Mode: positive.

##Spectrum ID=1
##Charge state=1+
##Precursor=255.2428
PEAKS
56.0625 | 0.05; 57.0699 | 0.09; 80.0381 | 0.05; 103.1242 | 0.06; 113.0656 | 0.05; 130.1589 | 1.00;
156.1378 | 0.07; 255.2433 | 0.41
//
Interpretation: Likely formula C15H30N2O ([M+H]+, ion C15H31N2O+). Likely class: Organic carbonic acids and derivatives. Estimated probability 0.97. RT 13.4 min.
Peaks: m/z 57.0699 C4H9+ | m/z 130.1589 C8H20N+ | m/z 156.1378 C9H18NO+ (C6H13N lost) | m/z 255.2433 C15H31N2O+ precursor
Ranked candidates for C15H30N2O [M+H]+: 1,1-dibutyl-3-cyclohexylurea, CCCCN(CCCC)C(=O)NC1CCCCC1 0.32 | 3-cyclohexyl-1,1-bis(2-methylpropyl)urea, CC(C)CN(CC(C)C)C(=O)NC1CCCCC1 0.17 | none of these 0.51

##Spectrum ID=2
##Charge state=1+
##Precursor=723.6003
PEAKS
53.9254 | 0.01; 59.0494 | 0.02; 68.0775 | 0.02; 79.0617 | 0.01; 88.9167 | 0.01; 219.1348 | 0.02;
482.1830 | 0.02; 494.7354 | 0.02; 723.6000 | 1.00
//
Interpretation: Unassigned. RT 13.3 min.

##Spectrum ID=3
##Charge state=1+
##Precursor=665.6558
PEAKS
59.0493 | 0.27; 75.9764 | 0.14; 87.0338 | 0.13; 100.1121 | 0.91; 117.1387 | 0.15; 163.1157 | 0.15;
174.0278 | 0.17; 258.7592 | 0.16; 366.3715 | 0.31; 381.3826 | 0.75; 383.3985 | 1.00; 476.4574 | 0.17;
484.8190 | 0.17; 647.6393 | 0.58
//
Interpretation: Likely formula C42H84N2O3 ([M+H]+, ion C42H85N2O3+). Estimated probability 0.95. RT 13.0 min.
Peaks: m/z 59.0493 C3H7O+ | m/z 100.1121 C6H14N+ | m/z 117.1387 C6H17N2+ | m/z 366.3715 C24H48NO+ | m/z 381.3826 C24H49N2O+ | m/z 383.3985 C24H51N2O+
Ranked candidates for C42H84N2O3 [M+H]+: CCCCCCCCCCCCCCCCCC(=O)NCCCCCCNC(=O)CCCCCCCCCCC(O)CCCCCC (in silico) 0.18 | CCCCCCCCCCCCCCCCCC(=O)NCCCCCCNC(=O)CC(O)CCCCCCCCCCCCCCC (in silico) 0.03 | none of these 0.79

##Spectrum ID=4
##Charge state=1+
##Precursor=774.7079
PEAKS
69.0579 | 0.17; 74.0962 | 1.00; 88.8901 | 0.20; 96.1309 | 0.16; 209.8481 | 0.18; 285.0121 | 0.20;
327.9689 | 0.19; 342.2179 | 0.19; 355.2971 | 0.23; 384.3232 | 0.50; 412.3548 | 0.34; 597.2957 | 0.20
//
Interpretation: Unassigned. RT 13.0 min.

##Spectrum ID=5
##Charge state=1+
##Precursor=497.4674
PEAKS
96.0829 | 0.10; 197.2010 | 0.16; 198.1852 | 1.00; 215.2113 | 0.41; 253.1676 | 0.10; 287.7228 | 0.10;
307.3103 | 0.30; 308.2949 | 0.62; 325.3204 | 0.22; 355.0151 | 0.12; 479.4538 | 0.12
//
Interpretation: Likely formula C30H60N2O3 ([M+H]+, ion C30H61N2O3+). Estimated probability 0.97. RT 13.2 min.
Peaks: m/z 197.2010 C12H25N2+ | m/z 198.1852 C12H24NO+ | m/z 215.2113 C12H27N2O+ | m/z 307.3103 C20H39N2+ | m/z 308.2949 C20H38NO+ | m/z 325.3204 C20H41N2O+
Ranked candidates for C30H60N2O3 [M+H]+: N-[2-(decanoylamino)ethyl]-12-hydroxyoctadecanamide, CCCCCCCCCC(=O)NCCNC(=O)CCCCCCCCCCC(O)CCCCCC 0.48 | none of these 0.52

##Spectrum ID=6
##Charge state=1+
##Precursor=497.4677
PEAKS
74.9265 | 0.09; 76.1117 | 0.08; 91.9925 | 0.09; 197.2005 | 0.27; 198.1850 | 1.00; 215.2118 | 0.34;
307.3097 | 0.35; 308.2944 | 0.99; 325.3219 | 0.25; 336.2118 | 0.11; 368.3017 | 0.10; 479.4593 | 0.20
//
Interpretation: Likely formula C30H60N2O3 ([M+H]+, ion C30H61N2O3+). Likely class: Fatty Acyls. Estimated probability 0.98. RT 12.9 min.
Peaks: m/z 197.2005 C12H25N2+ | m/z 198.1850 C12H24NO+ | m/z 215.2118 C12H27N2O+ | m/z 307.3097 C20H39N2+ | m/z 308.2944 C20H38NO+ | m/z 325.3219 C20H41N2O+
Ranked candidates for C30H60N2O3 [M+H]+: N-[2-(decanoylamino)ethyl]-12-hydroxyoctadecanamide, CCCCCCCCCC(=O)NCCNC(=O)CCCCCCCCCCC(O)CCCCCC 0.48 | none of these 0.52

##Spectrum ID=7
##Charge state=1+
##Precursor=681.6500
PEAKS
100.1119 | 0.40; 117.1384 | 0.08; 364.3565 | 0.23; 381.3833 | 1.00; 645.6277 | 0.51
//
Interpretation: Ion formula C42H85N2O4+; adduct and structure open. Likely class: Fatty Acyls. Estimated probability 1.00. RT 13.4 min.
Peaks: m/z 100.1119 C6H14N+ | m/z 117.1384 C6H17N2+ | m/z 364.3565 C24H46NO+ | m/z 381.3833 C24H49N2O+ | m/z 645.6277 C42H81N2O2+ (2 H2O lost)

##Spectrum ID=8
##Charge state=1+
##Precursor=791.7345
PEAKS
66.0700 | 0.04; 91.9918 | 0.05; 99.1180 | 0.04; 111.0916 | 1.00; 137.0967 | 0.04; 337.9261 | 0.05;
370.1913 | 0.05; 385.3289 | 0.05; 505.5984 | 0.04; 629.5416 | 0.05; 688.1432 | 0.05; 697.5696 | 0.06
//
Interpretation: No confident match or formula. RT 13.1 min.

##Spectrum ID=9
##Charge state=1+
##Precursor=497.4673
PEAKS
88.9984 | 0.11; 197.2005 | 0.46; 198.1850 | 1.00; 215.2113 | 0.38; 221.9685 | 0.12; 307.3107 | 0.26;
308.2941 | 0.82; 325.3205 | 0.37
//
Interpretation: Likely formula C30H60N2O3 ([M+H]+, ion C30H61N2O3+). Likely class: Fatty Acyls. Estimated probability 0.98. RT 12.8 min.
Peaks: m/z 197.2005 C12H25N2+ | m/z 198.1850 C12H24NO+ | m/z 215.2113 C12H27N2O+ | m/z 307.3107 C20H39N2+ | m/z 308.2941 C20H38NO+ | m/z 325.3205 C20H41N2O+
Ranked candidates for C30H60N2O3 [M+H]+: N-[2-(decanoylamino)ethyl]-12-hydroxyoctadecanamide, CCCCCCCCCC(=O)NCCNC(=O)CCCCCCCCCCC(O)CCCCCC 0.48 | none of these 0.52

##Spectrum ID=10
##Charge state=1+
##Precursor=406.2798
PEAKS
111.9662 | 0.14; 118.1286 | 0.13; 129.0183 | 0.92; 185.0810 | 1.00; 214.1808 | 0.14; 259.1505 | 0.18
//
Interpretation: Likely formula C20H36O7 ([M+NH4]+, ion C20H40NO7+). Estimated probability 0.97. RT 13.0 min.
Peaks: m/z 129.0183 C5H5O4+ | m/z 185.0810 C9H13O4+ | m/z 214.1808 C12H24NO2+
Ranked candidates for C20H36O7 [M+NH4]+: CCCCCCOC(=O)C(O)(CC(=O)OCCCC)CC(=O)OCCCC 0.28 | CCCCCCOC(=O)CC(O)(CC(=O)OCCCC)C(=O)OCCCC (in silico) 0.15 | tributyl 2-ethoxypropane-1,2,3-tricarboxylate, CCCCOC(=O)CC(CC(=O)OCCCC)(OCC)C(=O)OCCCC 0.04 | none of these 0.53

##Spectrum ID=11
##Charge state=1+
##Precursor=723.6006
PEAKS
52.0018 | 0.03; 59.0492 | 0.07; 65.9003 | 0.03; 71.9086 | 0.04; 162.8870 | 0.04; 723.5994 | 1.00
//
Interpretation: No annotation. RT 13.1 min.

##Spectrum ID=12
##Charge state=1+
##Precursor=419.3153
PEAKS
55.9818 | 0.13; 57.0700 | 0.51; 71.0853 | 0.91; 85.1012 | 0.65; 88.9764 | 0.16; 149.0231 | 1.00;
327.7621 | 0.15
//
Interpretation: The ion is best explained as C26H43O4+. RT 13.3 min.
Peaks: m/z 57.0700 C4H9+ | m/z 71.0853 C5H11+ | m/z 85.1012 C6H13+ | m/z 149.0231 C8H5O3+

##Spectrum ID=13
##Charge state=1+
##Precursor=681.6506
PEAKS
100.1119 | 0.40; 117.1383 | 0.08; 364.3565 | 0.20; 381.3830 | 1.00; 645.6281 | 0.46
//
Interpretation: Ion formula C42H85N2O4+; adduct and structure open. Likely class: Fatty Acyls. Estimated probability 1.00. RT 12.8 min.
Peaks: m/z 100.1119 C6H14N+ | m/z 117.1383 C6H17N2+ | m/z 364.3565 C24H46NO+ | m/z 381.3830 C24H49N2O+ | m/z 645.6281 C42H81N2O2+ (2 H2O lost)

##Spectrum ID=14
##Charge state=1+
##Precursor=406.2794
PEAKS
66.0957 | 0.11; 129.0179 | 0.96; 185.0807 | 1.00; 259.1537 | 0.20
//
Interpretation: Likely formula C20H36O7 ([M+NH4]+, ion C20H40NO7+). Estimated probability 0.99. RT 13.2 min.
Peaks: m/z 129.0179 C5H5O4+ | m/z 185.0807 C9H13O4+ | m/z 259.1537 C13H23O5+
Ranked candidates for C20H36O7 [M+NH4]+: CCCCCCOC(=O)C(O)(CC(=O)OCCCC)CC(=O)OCCCC 0.28 | CCCCCCOC(=O)CC(O)(CC(=O)OCCCC)C(=O)OCCCC (in silico) 0.15 | tributyl 2-ethoxypropane-1,2,3-tricarboxylate, CCCCOC(=O)CC(CC(=O)OCCCC)(OCC)C(=O)OCCCC 0.04 | none of these 0.53

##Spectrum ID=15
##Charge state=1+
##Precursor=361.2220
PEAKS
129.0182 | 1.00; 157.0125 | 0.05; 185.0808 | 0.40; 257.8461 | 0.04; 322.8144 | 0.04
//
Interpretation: Tributyl citrate, CCCCOC(=O)CC(O)(CC(=O)OCCCC)C(=O)OCCCC or a close isomer (C18H32O7, [M+H]+). Likely class: Carboxylic acids and derivatives. Estimated probability 0.91. RT 12.9 min.
Peaks: m/z 129.0182 C5H5O4+ | m/z 157.0125 C6H5O5+ | m/z 185.0808 C9H13O4+
Ranked candidates for C18H32O7 [M+H]+: Tributyl citrate, CCCCOC(=O)CC(O)(CC(=O)OCCCC)C(=O)OCCCC 0.41 | tris(2-methylpropyl) 2-hydroxypropane-1,2,3-tricarboxylate, CC(C)COC(=O)CC(O)(CC(=O)OCC(C)C)C(=O)OCC(C)C 0.05 | none of these 0.54

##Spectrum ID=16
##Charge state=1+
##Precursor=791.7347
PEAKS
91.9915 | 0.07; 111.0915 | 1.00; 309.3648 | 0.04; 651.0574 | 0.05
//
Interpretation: Not annotated. RT 13.2 min.

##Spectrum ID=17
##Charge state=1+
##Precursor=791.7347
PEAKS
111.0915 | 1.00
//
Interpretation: No annotation. RT 13.3 min.

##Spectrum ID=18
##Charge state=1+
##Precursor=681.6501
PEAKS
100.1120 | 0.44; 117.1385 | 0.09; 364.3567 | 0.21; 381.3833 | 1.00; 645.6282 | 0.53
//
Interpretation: Ion formula C42H85N2O4+; adduct and structure open. Likely class: Fatty Acyls. Estimated probability 1.00. RT 13.3 min.
Peaks: m/z 100.1120 C6H14N+ | m/z 117.1385 C6H17N2+ | m/z 364.3567 C24H46NO+ | m/z 381.3833 C24H49N2O+ | m/z 645.6282 C42H81N2O2+ (2 H2O lost)

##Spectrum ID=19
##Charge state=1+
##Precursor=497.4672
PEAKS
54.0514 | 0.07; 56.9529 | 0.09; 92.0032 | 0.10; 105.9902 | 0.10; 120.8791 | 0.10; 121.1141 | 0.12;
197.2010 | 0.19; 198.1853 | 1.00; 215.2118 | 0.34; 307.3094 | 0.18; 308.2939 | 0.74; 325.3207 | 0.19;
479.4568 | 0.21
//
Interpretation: Likely formula C30H60N2O3 ([M+H]+, ion C30H61N2O3+). Likely class: Fatty Acyls. Estimated probability 0.97. RT 13.3 min.
Peaks: m/z 197.2010 C12H25N2+ | m/z 198.1853 C12H24NO+ | m/z 215.2118 C12H27N2O+ | m/z 307.3094 C20H39N2+ | m/z 308.2939 C20H38NO+ | m/z 325.3207 C20H41N2O+ | m/z 479.4568 C30H59N2O2+ (H2O lost)
Ranked candidates for C30H60N2O3 [M+H]+: N-[2-(decanoylamino)ethyl]-12-hydroxyoctadecanamide, CCCCCCCCCC(=O)NCCNC(=O)CCCCCCCCCCC(O)CCCCCC 0.48 | none of these 0.52

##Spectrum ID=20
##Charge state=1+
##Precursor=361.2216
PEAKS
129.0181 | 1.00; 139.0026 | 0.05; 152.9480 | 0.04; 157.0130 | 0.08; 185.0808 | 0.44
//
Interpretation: Tributyl citrate, CCCCOC(=O)CC(O)(CC(=O)OCCCC)C(=O)OCCCC or a close isomer (C18H32O7, [M+H]+). Estimated probability 0.90. RT 13.4 min.
Peaks: m/z 129.0181 C5H5O4+ | m/z 157.0130 C6H5O5+ | m/z 185.0808 C9H13O4+
Ranked candidates for C18H32O7 [M+H]+: Tributyl citrate, CCCCOC(=O)CC(O)(CC(=O)OCCCC)C(=O)OCCCC 0.40 | tris(2-methylpropyl) 2-hydroxypropane-1,2,3-tricarboxylate, CC(C)COC(=O)CC(O)(CC(=O)OCC(C)C)C(=O)OCC(C)C 0.05 | none of these 0.55

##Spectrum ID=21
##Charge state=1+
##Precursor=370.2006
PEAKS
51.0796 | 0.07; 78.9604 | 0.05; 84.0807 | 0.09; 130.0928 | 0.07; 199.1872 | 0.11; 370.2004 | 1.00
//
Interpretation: Unassigned. RT 13.4 min.

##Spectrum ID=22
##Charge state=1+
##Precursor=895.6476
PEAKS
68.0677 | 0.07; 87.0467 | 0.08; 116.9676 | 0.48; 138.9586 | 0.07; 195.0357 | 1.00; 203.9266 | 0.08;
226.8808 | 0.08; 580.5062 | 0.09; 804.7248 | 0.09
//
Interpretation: Unassigned. RT 13.3 min.

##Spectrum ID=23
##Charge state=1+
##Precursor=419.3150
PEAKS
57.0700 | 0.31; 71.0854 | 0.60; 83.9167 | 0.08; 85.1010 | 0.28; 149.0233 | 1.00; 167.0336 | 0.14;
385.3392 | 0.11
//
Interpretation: Precursor ion composition C26H43O4+; no structure assigned. RT 13.4 min.
Peaks: m/z 57.0700 C4H9+ | m/z 71.0854 C5H11+ | m/z 85.1010 C6H13+ | m/z 149.0233 C8H5O3+ | m/z 167.0336 C8H7O4+

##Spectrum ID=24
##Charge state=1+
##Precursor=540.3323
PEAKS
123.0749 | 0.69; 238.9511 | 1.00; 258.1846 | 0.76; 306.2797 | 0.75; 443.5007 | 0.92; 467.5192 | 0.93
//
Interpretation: Unassigned. RT 13.0 min.

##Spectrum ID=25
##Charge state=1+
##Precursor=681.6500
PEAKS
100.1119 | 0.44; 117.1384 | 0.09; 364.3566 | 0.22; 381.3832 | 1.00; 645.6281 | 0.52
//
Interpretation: Ion formula C42H85N2O4+; adduct and structure open. Likely class: Fatty Acyls. Estimated probability 1.00. RT 13.1 min.
Peaks: m/z 100.1119 C6H14N+ | m/z 117.1384 C6H17N2+ | m/z 364.3566 C24H46NO+ | m/z 381.3832 C24H49N2O+ | m/z 645.6281 C42H81N2O2+ (2 H2O lost)

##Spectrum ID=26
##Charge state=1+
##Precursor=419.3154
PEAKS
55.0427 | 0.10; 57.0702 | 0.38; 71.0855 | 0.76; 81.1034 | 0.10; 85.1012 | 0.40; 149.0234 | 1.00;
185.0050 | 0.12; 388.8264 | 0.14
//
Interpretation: Best formula C26H42O4 as [M+H]+; not identified further. RT 13.1 min.
Peaks: m/z 57.0702 C4H9+ | m/z 71.0855 C5H11+ | m/z 85.1012 C6H13+ | m/z 149.0234 C8H5O3+

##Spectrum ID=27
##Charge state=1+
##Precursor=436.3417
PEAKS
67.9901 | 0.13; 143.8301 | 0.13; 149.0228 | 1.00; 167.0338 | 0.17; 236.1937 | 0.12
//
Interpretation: Ion formula C26H46NO4+; adduct and structure open. Likely class: Benzene and substituted derivatives. Estimated probability 0.93. RT 13.2 min.
Peaks: m/z 67.9901 C3O2+• | m/z 149.0228 C8H5O3+ | m/z 167.0338 C8H7O4+
Ranked candidates for C26H42O4 [M+NH4]+: Dinonyl phthalate, CCCCCCCCCOC(=O)c1ccccc1C(=O)OCCCCCCCCC 0.27 | 2-octadecoxycarbonylbenzoic acid, CCCCCCCCCCCCCCCCCCOC(=O)c1ccccc1C(=O)O 0.07 | Octyl decyl phthalate, CCCCCCCCCCOC(=O)c1ccccc1C(=O)OCCCCCCCC 0.05 | 2-(16-methylheptadecan-7-yloxycarbonyl)benzoic acid, CCCCCCC(CCCCCCCCC(C)C)OC(=O)c1ccccc1C(=O)O 0.04 | 2-octadecan-5-yloxycarbonylbenzoic acid, CCCCCCCCCCCCCC(CCCC)OC(=O)c1ccccc1C(=O)O 0.04 | none of these 0.53

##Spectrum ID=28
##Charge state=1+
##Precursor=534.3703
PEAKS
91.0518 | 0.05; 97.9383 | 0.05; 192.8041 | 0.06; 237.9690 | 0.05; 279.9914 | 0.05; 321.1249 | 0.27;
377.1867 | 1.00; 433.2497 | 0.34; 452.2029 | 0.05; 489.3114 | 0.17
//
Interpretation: No annotation. RT 12.7 min.

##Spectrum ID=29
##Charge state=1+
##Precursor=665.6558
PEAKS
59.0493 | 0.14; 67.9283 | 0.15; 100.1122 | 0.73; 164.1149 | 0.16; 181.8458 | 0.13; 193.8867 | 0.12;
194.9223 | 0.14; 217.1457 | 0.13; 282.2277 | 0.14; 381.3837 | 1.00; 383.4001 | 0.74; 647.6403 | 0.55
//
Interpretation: Likely formula C42H84N2O3 ([M+H]+, ion C42H85N2O3+). Likely class: Fatty Acyls. Estimated probability 0.94. RT 12.9 min.
Peaks: m/z 59.0493 C3H7O+ | m/z 100.1122 C6H14N+ | m/z 381.3837 C24H49N2O+ | m/z 383.4001 C24H51N2O+
Ranked candidates for C42H84N2O3 [M+H]+: CCCCCCCCCCCCCCCCCC(=O)NCCCCCCNC(=O)CCCCCCCCCCC(O)CCCCCC (in silico) 0.18 | CCCCCCCCCCCCCCCCCC(=O)NCCCCCCNC(=O)CC(O)CCCCCCCCCCCCCCC (in silico) 0.03 | none of these 0.79

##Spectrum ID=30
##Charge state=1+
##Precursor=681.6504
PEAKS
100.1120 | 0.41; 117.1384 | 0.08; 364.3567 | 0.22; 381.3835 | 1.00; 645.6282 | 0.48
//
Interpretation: Ion formula C42H85N2O4+; adduct and structure open. Likely class: Fatty Acyls. Estimated probability 1.00. RT 13.2 min.
Peaks: m/z 100.1120 C6H14N+ | m/z 117.1384 C6H17N2+ | m/z 364.3567 C24H46NO+ | m/z 381.3835 C24H49N2O+ | m/z 645.6282 C42H81N2O2+ (2 H2O lost)

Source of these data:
Organism or sample type: Homo sapiens
MS platform: Thermo Q Exactive Orbitrap
Material: lung cancer cells
Strain: A549
Time: 24 hours
Treatment: 13C3 serine tracer
Method: reversed phase C30, positive mode
Genotype: wild type
Title: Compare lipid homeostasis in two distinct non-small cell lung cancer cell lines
